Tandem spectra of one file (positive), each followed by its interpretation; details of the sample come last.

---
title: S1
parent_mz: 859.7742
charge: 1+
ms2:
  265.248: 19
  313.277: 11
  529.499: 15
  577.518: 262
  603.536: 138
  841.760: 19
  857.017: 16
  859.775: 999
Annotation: Likely formula C55H102O6 ([M+H]+, ion C55H103O6+). Class: Glycerolipids. Retention 637 s.
Annotated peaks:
- m/z 529.499 C36H65O2+
- m/z 577.518 C37H69O4+
- m/z 603.536 C39H71O4+
- m/z 841.760 C55H101O5+ loss of H2O
- m/z 859.775 precursor

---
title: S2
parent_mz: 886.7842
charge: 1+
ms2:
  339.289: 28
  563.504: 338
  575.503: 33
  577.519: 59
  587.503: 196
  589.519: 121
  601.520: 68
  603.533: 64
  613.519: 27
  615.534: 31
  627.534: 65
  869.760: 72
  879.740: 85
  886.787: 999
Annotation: Level 3: TG 53:4 | C56H100O6 | [M+NH4]+. Sum composition; the individual chains are not resolved. Retention 623 s.
Annotated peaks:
- m/z 339.289 C21H39O3+
- m/z 563.504 C36H67O4+
- m/z 575.503 C37H67O4+
- m/z 577.519 C37H69O4+
- m/z 587.503 C38H67O4+
- m/z 589.519 C38H69O4+
- m/z 601.520 C39H69O4+
- m/z 603.533 C39H71O4+
- m/z 613.519 C40H69O4+
- m/z 615.534 C40H71O4+
- m/z 627.534 C41H71O4+
- m/z 869.760 C56H101O6+ loss of NH3
- m/z 886.787 precursor

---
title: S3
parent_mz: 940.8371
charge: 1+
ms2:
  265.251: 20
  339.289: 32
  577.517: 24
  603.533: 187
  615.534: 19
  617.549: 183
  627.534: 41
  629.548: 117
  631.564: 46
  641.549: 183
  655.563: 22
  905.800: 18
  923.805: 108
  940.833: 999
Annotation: Level 3: TG 57:5 | C60H106O6 | [M+NH4]+. Only the total of carbons and double bonds is known. Retention 640 s.
Annotated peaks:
- m/z 265.251 C18H33O+
- m/z 339.289 C21H39O3+
- m/z 577.517 C37H69O4+
- m/z 603.533 C39H71O4+
- m/z 615.534 C40H71O4+
- m/z 617.549 C40H73O4+
- m/z 627.534 C41H71O4+
- m/z 629.548 C41H73O4+
- m/z 631.564 C41H75O4+
- m/z 641.549 C42H73O4+
- m/z 655.563 C43H75O4+
- m/z 923.805 C60H107O6+ loss of NH3
- m/z 940.833 precursor

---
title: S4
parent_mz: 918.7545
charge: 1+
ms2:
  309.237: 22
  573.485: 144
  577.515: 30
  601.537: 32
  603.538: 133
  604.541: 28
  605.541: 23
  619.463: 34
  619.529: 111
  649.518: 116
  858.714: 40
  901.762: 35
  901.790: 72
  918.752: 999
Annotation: Composition C59H100NO6+; not identified further. Class: Glycerolipids. Retention 602 s.
Annotated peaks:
- m/z 573.485 C37H65O4+
- m/z 577.515 C37H69O4+
- m/z 601.537 C36H73O6+
- m/z 619.529 C39H71O5+
- m/z 649.518 C43H69O4+
- m/z 918.752 precursor

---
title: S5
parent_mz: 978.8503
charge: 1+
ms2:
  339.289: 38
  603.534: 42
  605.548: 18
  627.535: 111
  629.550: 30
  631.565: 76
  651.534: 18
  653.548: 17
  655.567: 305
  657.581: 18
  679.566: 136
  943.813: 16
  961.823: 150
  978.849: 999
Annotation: [M+NH4]+ of TG 60:7, C63H108O6 (rule-based lipid annotation). Retention 641 s.
Annotated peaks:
- m/z 339.289 C21H39O3+
- m/z 603.534 C39H71O4+
- m/z 605.548 C39H73O4+
- m/z 627.535 C41H71O4+
- m/z 629.550 C41H73O4+
- m/z 631.565 C41H75O4+
- m/z 651.534 C43H71O4+
- m/z 653.548 C43H73O4+
- m/z 655.567 C43H75O4+
- m/z 657.581 C43H77O4+
- m/z 679.566 C45H75O4+
- m/z 943.813 C63H107O5+ loss of H2O + NH3
- m/z 961.823 C63H109O6+ loss of NH3
- m/z 978.849 precursor

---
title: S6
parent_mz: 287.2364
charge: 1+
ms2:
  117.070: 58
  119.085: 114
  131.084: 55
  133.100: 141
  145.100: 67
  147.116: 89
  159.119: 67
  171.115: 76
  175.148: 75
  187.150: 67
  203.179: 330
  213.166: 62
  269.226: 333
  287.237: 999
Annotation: Composition C20H31O+; not identified further. Retention 624 s.
Annotated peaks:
- m/z 117.070 C9H9+
- m/z 119.085 C9H11+
- m/z 133.100 C10H13+
- m/z 145.100 C11H13+
- m/z 147.116 C11H15+
- m/z 175.148 C13H19+
- m/z 203.179 C15H23+ loss of C5H8O
- m/z 269.226 C20H29+ loss of H2O
- m/z 287.237 precursor

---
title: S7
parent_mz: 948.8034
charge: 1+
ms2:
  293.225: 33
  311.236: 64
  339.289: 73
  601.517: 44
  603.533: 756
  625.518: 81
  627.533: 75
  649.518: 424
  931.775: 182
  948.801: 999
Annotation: Level 3: TG 58:8 | C61H102O6 | [M+NH4]+. Retention 621 s.
Annotated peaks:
- m/z 293.225 C22H29+
- m/z 311.236 C22H31O+
- m/z 339.289 C21H39O3+
- m/z 601.517 C39H69O4+
- m/z 603.533 C39H71O4+
- m/z 625.518 C41H69O4+
- m/z 627.533 C41H71O4+
- m/z 649.518 C43H69O4+
- m/z 931.775 C61H103O6+ loss of NH3
- m/z 948.801 precursor

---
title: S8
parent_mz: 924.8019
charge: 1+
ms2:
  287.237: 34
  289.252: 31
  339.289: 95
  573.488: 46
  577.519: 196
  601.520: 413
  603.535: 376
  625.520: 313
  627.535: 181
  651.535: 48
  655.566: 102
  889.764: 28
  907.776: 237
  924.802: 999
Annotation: Composition C59H106NO6+; not identified further. Class: Glycerolipids. Retention 626 s.
Annotated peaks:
- m/z 287.237 C20H31O+
- m/z 289.252 C20H33O+
- m/z 339.289 C21H39O3+
- m/z 573.488 C37H65O4+
- m/z 601.520 C39H69O4+
- m/z 625.520 C41H69O4+
- m/z 627.535 C41H71O4+
- m/z 651.535 C43H71O4+
- m/z 655.566 C43H75O4+
- m/z 889.764 C59H101O5+ loss of H2O + NH3
- m/z 907.776 C59H103O6+ loss of NH3
- m/z 924.802 precursor

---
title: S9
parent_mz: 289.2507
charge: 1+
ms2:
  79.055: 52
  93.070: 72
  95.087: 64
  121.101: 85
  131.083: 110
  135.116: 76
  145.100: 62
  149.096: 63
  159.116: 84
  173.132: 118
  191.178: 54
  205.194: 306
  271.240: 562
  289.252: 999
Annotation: Composition C20H33O+; not identified further. Class: Fatty Acyls. Retention 621 s.
Annotated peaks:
- m/z 93.070 C7H9+
- m/z 121.101 C9H13+
- m/z 135.116 C10H15+
- m/z 145.100 C11H13+
- m/z 149.096 C10H13O+
- m/z 159.116 C12H15+
- m/z 173.132 C13H17+
- m/z 191.178 C14H23+ loss of C6H10O
- m/z 205.194 C15H25+ loss of C5H8O
- m/z 271.240 C20H31+ loss of H2O
- m/z 289.252 precursor

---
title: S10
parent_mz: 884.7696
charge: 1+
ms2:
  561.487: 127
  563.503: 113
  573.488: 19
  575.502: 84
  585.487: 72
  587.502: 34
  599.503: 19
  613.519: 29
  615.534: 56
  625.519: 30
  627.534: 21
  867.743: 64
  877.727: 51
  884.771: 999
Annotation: triacylglycerol; TG 53:5; C56H98O6; [M+NH4]+. Retention 615 s.
Annotated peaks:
- m/z 561.487 C36H65O4+
- m/z 563.503 C36H67O4+
- m/z 573.488 C37H65O4+
- m/z 575.502 C37H67O4+
- m/z 585.487 C38H65O4+
- m/z 587.502 C38H67O4+
- m/z 599.503 C39H67O4+
- m/z 613.519 C40H69O4+
- m/z 615.534 C40H71O4+
- m/z 625.519 C41H69O4+
- m/z 627.534 C41H71O4+
- m/z 867.743 C56H99O6+ loss of NH3
- m/z 884.771 precursor

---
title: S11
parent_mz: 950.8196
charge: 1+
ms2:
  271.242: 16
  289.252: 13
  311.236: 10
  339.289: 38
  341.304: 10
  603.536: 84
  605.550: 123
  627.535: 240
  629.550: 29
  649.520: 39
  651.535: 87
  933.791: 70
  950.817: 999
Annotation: Composition C61H108NO6+; not identified further. Class: Glycerolipids. Retention 632 s.
Annotated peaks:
- m/z 271.242 C20H31+
- m/z 289.252 C20H33O+
- m/z 311.236 C22H31O+
- m/z 339.289 C21H39O3+
- m/z 341.304 C21H41O3+
- m/z 605.550 C39H73O4+
- m/z 627.535 C41H71O4+
- m/z 649.520 C43H69O4+
- m/z 651.535 C43H71O4+
- m/z 933.791 C61H105O6+ loss of NH3
- m/z 950.817 precursor

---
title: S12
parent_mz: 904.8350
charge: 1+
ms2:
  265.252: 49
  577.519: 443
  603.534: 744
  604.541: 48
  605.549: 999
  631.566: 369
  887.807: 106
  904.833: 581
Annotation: Level 3: TG 54:2 | C57H106O6 | [M+NH4]+. Retention 648 s.
Annotated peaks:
- m/z 265.252 C18H33O+
- m/z 577.519 C37H69O4+
- m/z 603.534 C39H71O4+
- m/z 605.549 C39H73O4+
- m/z 631.566 C41H75O4+
- m/z 887.807 C57H107O6+ loss of NH3
- m/z 904.833 precursor

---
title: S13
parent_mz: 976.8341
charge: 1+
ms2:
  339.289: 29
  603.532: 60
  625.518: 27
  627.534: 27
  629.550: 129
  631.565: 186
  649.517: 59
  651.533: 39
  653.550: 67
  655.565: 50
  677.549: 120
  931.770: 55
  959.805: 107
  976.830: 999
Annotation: Lipid: TG 60:8 (C63H106O6, [M+NH4]+). Retention 631 s.
Annotated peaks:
- m/z 339.289 C21H39O3+
- m/z 603.532 C39H71O4+
- m/z 625.518 C41H69O4+
- m/z 627.534 C41H71O4+
- m/z 629.550 C41H73O4+
- m/z 631.565 C41H75O4+
- m/z 649.517 C43H69O4+
- m/z 651.533 C43H71O4+
- m/z 653.550 C43H73O4+
- m/z 655.565 C43H75O4+
- m/z 677.549 C45H73O4+
- m/z 931.770 C61H103O6+ loss of C2H7N
- m/z 959.805 C63H107O6+ loss of NH3
- m/z 976.830 precursor

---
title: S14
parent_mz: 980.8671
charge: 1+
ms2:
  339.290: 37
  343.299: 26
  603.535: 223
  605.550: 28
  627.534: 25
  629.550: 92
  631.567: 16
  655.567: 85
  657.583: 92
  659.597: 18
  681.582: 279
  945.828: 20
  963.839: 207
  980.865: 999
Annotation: [M+NH4]+ of TG 60:6, C63H110O6 (rule-based lipid annotation). Only the total of carbons and double bonds is known. Retention 649 s.
Annotated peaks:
- m/z 339.290 C21H39O3+
- m/z 343.299 C24H39O+
- m/z 603.535 C39H71O4+
- m/z 605.550 C39H73O4+
- m/z 627.534 C41H71O4+
- m/z 629.550 C41H73O4+
- m/z 655.567 C43H75O4+
- m/z 657.583 C43H77O4+
- m/z 681.582 C45H77O4+
- m/z 945.828 C63H109O5+ loss of H2O + NH3
- m/z 963.839 C63H111O6+ loss of NH3
- m/z 980.865 precursor

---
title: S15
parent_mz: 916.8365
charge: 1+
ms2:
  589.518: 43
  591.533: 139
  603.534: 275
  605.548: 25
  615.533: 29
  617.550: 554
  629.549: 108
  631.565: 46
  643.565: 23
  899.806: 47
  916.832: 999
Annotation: [M+NH4]+ of TG 55:3, C58H106O6 (rule-based lipid annotation). Retention 646 s.
Annotated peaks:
- m/z 589.518 C38H69O4+
- m/z 591.533 C38H71O4+
- m/z 603.534 C39H71O4+
- m/z 605.548 C39H73O4+
- m/z 615.533 C40H71O4+
- m/z 617.550 C40H73O4+
- m/z 629.549 C41H73O4+
- m/z 631.565 C41H75O4+
- m/z 643.565 C42H75O4+
- m/z 899.806 C58H107O6+ loss of NH3
- m/z 916.832 precursor

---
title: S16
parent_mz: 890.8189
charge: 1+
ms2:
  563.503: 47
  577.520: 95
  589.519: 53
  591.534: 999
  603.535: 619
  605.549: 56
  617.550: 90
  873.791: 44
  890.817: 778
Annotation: triacylglycerol; TG 53:2; C56H104O6; [M+NH4]+. Retention 642 s.
Annotated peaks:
- m/z 563.503 C36H67O4+
- m/z 577.520 C37H69O4+
- m/z 589.519 C38H69O4+
- m/z 591.534 C38H71O4+
- m/z 603.535 C39H71O4+
- m/z 605.549 C39H73O4+
- m/z 617.550 C40H73O4+
- m/z 873.791 C56H105O6+ loss of NH3
- m/z 890.817 precursor

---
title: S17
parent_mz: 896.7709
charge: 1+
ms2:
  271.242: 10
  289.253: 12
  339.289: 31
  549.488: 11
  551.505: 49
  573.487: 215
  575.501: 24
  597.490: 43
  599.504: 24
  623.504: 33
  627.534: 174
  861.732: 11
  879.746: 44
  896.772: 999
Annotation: Composition C57H102NO6+; not identified further. Class: Glycerolipids. Retention 618 s.
Annotated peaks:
- m/z 271.242 C20H31+
- m/z 289.253 C20H33O+
- m/z 339.289 C21H39O3+
- m/z 551.505 C38H65NO+•
- m/z 573.487 C37H65O4+
- m/z 575.501 C37H67O4+
- m/z 599.504 C39H67O4+
- m/z 623.504 C41H67O4+
- m/z 627.534 C41H71O4+
- m/z 861.732 C57H97O5+ loss of H2O + NH3
- m/z 879.746 C57H99O6+ loss of NH3
- m/z 896.772 precursor

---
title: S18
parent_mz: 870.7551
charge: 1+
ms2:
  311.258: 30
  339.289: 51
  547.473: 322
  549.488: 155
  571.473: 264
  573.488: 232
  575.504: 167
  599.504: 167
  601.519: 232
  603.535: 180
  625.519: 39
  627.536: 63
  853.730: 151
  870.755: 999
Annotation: Composition C55H100NO6+; not identified further. Class: Glycerolipids. Retention 605 s.
Annotated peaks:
- m/z 311.258 C19H35O3+
- m/z 339.289 C21H39O3+
- m/z 547.473 C35H63O4+
- m/z 571.473 C37H63O4+
- m/z 573.488 C37H65O4+
- m/z 575.504 C37H67O4+
- m/z 599.504 C39H67O4+
- m/z 601.519 C39H69O4+
- m/z 603.535 C39H71O4+
- m/z 625.519 C41H69O4+
- m/z 627.536 C41H71O4+
- m/z 853.730 C55H97O6+ loss of NH3
- m/z 870.755 precursor

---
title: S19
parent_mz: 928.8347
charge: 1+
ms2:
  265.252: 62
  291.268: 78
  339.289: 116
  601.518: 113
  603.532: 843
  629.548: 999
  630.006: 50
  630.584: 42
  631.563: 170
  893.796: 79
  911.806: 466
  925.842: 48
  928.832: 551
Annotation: Level 3: TG 56:4 | C59H106O6 | [M+NH4]+. Retention 640 s.
Annotated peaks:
- m/z 265.252 C18H33O+
- m/z 291.268 C20H35O+
- m/z 339.289 C21H39O3+
- m/z 601.518 C39H69O4+
- m/z 603.532 C39H71O4+
- m/z 629.548 C41H73O4+
- m/z 631.563 C41H75O4+
- m/z 893.796 C59H105O5+ loss of H2O + NH3
- m/z 911.806 C59H107O6+ loss of NH3
- m/z 928.832 precursor

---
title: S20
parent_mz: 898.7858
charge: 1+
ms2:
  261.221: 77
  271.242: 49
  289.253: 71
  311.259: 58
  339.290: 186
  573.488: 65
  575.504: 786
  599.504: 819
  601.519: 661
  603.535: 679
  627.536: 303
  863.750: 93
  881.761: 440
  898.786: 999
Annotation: Composition C57H104NO6+; not identified further. Class: Glycerolipids. Retention 618 s.
Annotated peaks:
- m/z 261.221 C18H29O+
- m/z 271.242 C20H31+
- m/z 289.253 C20H33O+
- m/z 311.259 C19H35O3+
- m/z 573.488 C37H65O4+
- m/z 575.504 C37H67O4+
- m/z 599.504 C39H67O4+
- m/z 601.519 C39H69O4+
- m/z 603.535 C39H71O4+
- m/z 627.536 C41H71O4+
- m/z 863.750 C57H99O5+ loss of H2O + NH3
- m/z 881.761 C57H101O6+ loss of NH3
- m/z 898.786 precursor

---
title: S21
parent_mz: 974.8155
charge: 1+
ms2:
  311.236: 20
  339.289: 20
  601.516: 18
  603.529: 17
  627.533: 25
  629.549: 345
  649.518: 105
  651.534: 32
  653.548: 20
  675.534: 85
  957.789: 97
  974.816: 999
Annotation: Level 3: TG 60:9 | C63H104O6 | [M+NH4]+. Retention 621 s.
Annotated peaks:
- m/z 311.236 C22H31O+
- m/z 339.289 C21H39O3+
- m/z 601.516 C39H69O4+
- m/z 603.529 C39H71O4+
- m/z 627.533 C41H71O4+
- m/z 629.549 C41H73O4+
- m/z 649.518 C43H69O4+
- m/z 651.534 C43H71O4+
- m/z 653.548 C43H73O4+
- m/z 675.534 C45H71O4+
- m/z 957.789 C63H105O6+ loss of NH3
- m/z 974.816 precursor

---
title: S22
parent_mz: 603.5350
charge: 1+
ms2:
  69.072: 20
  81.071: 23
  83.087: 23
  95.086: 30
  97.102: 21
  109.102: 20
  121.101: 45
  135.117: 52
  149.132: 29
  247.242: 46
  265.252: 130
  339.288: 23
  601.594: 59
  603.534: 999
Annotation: Likely formula C39H72O5 ([M+H-H2O]+, ion C39H71O4+). Class: Glycerolipids. Retention 622 s.
Annotated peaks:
- m/z 97.102 C7H13+
- m/z 109.102 C8H13+
- m/z 121.101 C9H13+
- m/z 135.117 C10H15+
- m/z 149.132 C11H17+
- m/z 247.242 C18H31+
- m/z 265.252 C18H33O+
- m/z 339.288 C21H39O3+
- m/z 603.534 precursor

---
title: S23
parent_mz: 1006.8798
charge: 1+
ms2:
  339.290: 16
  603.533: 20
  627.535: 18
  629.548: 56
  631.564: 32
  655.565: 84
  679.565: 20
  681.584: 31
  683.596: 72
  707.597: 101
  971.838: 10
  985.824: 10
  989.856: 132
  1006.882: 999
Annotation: Composition C65H116NO6+; not identified further. Class: Glycerolipids. Retention 651 s.
Annotated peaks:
- m/z 339.290 C21H39O3+
- m/z 603.533 C39H71O4+
- m/z 627.535 C41H71O4+
- m/z 629.548 C41H73O4+
- m/z 631.564 C41H75O4+
- m/z 655.565 C43H75O4+
- m/z 679.565 C45H75O4+
- m/z 683.596 C45H79O4+
- m/z 707.597 C47H79O4+
- m/z 971.838 C65H111O5+ loss of H2O + NH3
- m/z 989.856 C65H113O6+ loss of NH3
- m/z 1006.882 precursor

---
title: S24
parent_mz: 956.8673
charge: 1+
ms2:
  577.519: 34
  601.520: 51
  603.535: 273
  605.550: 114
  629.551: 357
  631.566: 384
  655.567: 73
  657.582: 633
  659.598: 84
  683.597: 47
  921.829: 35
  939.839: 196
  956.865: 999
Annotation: Lipid: TG 58:4 (C61H110O6, [M+NH4]+). Retention 654 s.
Annotated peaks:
- m/z 577.519 C37H69O4+
- m/z 601.520 C39H69O4+
- m/z 603.535 C39H71O4+
- m/z 605.550 C39H73O4+
- m/z 629.551 C41H73O4+
- m/z 631.566 C41H75O4+
- m/z 655.567 C43H75O4+
- m/z 657.582 C43H77O4+
- m/z 659.598 C43H79O4+
- m/z 683.597 C45H79O4+
- m/z 921.829 C61H109O5+ loss of H2O + NH3
- m/z 939.839 C61H111O6+ loss of NH3
- m/z 956.865 precursor

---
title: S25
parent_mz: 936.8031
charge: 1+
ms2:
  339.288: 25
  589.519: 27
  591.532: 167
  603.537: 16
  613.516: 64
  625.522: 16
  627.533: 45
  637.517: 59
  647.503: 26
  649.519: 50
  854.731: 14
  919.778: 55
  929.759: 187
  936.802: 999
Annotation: triacylglycerol; TG 57:7; C60H102O6; [M+NH4]+. Retention 623 s.
Annotated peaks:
- m/z 339.288 C21H39O3+
- m/z 589.519 C38H69O4+
- m/z 591.532 C38H71O4+
- m/z 613.516 C40H69O4+
- m/z 627.533 C41H71O4+
- m/z 637.517 C42H69O4+
- m/z 649.519 C43H69O4+
- m/z 854.731 C58H96NO3+ loss of C2H10O3
- m/z 936.802 precursor

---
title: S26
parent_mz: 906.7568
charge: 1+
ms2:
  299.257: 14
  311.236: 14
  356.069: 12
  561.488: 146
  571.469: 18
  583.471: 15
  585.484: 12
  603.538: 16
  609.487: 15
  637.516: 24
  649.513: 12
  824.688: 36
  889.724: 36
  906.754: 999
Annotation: Composition C58H100NO6+; not identified further. Class: Glycerolipids. Retention 600 s.
Annotated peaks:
- m/z 299.257 C18H35O3+
- m/z 311.236 C22H31O+
- m/z 571.469 C37H63O4+
- m/z 583.471 C38H63O4+
- m/z 585.484 C38H65O4+
- m/z 609.487 C40H65O4+
- m/z 637.516 C42H69O4+
- m/z 649.513 C43H69O4+
- m/z 824.688 C56H90NO3+ loss of C2H10O3
- m/z 889.724 C58H97O6+ loss of NH3
- m/z 906.754 precursor

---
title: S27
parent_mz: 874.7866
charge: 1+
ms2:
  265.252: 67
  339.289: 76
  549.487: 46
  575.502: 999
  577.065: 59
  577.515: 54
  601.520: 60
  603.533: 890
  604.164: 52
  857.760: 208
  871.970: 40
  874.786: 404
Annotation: triacylglycerol; TG 52:3; C55H100O6; [M+NH4]+. Retention 623 s.
Annotated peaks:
- m/z 265.252 C18H33O+
- m/z 339.289 C21H39O3+
- m/z 549.487 C35H65O4+
- m/z 575.502 C37H67O4+
- m/z 577.515 C37H69O4+
- m/z 601.520 C39H69O4+
- m/z 603.533 C39H71O4+
- m/z 857.760 C55H101O6+ loss of NH3
- m/z 874.786 precursor

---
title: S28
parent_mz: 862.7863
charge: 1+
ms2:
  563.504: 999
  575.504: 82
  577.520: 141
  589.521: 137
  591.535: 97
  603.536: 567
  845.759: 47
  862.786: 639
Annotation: Level 3: TG 51:2 | C54H100O6 | [M+NH4]+. Retention 627 s.
Annotated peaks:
- m/z 563.504 C36H67O4+
- m/z 575.504 C37H67O4+
- m/z 577.520 C37H69O4+
- m/z 589.521 C38H69O4+
- m/z 591.535 C38H71O4+
- m/z 603.536 C39H71O4+
- m/z 845.759 C54H101O6+ loss of NH3
- m/z 862.786 precursor

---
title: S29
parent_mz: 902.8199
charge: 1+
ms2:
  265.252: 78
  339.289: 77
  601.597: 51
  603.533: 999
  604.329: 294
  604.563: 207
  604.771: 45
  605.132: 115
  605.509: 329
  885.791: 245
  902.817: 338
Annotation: Composition C57H108NO6+; not identified further. Class: Glycerolipids. Retention 636 s.
Annotated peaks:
- m/z 265.252 C18H33O+
- m/z 339.289 C21H39O3+
- m/z 603.533 C39H71O4+
- m/z 604.563 C39H74NO3+
- m/z 605.509 C38H69O5+
- m/z 885.791 C57H105O6+ loss of NH3
- m/z 902.817 precursor

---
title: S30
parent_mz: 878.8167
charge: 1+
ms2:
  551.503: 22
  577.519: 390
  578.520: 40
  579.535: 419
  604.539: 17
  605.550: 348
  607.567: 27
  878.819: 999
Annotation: Level 3: TG 52:1 | C55H104O6 | [M+NH4]+. Retention 650 s.
Annotated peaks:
- m/z 551.503 C35H67O4+
- m/z 577.519 C37H69O4+
- m/z 579.535 C37H71O4+
- m/z 605.550 C39H73O4+
- m/z 607.567 C39H75O4+
- m/z 878.819 precursor

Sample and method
Sample origin: Homo sapiens
Dose: 200 uM
Material: cells
Genotype: non-target control
Method: QTOF positive mode
Medium: delipidated serum DMEM
Treatment: oleic acid
Strain: Huh7 Lok cell line
Time: 24 h
Data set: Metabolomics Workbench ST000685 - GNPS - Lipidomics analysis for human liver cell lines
Tags: Metabolomics Workbench, ST000685, MS analysis
Accession: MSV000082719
